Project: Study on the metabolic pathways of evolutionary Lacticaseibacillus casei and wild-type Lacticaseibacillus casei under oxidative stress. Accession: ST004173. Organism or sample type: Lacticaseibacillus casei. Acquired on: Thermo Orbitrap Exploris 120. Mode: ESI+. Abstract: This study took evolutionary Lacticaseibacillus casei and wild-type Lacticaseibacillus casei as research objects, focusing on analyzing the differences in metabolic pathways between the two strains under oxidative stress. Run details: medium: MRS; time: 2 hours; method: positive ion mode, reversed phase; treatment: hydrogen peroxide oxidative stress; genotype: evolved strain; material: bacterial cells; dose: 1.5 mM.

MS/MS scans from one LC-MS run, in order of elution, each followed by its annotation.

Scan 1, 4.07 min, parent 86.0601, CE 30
[41.0386,1] C3H5+; [43.0542,2] C3H7+; [44.0495,8] C2H6N+; [58.0652,2] C3H8N+; [69.0336,4] C4H5O+; [69.0699,7]; [86.0600,100] C4H8NO+ precursor
Annotation: C4H8NO+; most likely C4H7NO as [M+H]+. No structure assigned.

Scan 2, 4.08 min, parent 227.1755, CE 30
[83.0855,3]; [84.0809,5] C5H10N+; [86.0600,35] C4H8NO+; [86.0964,13] C5H12N+; [100.1120,100] C6H14N+; [114.0914,10] C6H12NO+; [181.1344,2]; [209.1648,29] C12H21N2O+; [227.1755,39] C12H23N2O2+ precursor
Annotation: Composition C12H23N2O2+; not identified further.

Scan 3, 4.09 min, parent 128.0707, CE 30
[43.0179,1] C2H3O+; [44.0496,1] C2H6N+; [46.0289,1]; [55.0543,2]; [56.0497,1] C3H6N+; [57.0335,1]; [69.0699,3]; [72.0441,2] C3H6NO+; [82.0652,55] C5H8N+; [83.0854,3]; [84.0444,5]; [86.0602,3]; [86.0964,4]; [87.0553,3]; [100.0758,9] C5H10NO+; [110.0600,10] C6H8NO+; [114.9722,1]; [128.0707,100] C6H10NO2+ precursor
Annotation: Level 3: related to the [M+H]+ ion of Hymexazol, Cc1cc(=O)[nH]o1, with +C2H4 (+28.0313 Da). (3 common, 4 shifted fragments) That gives C6H9NO2 ([M+H]+). The link is tentative.
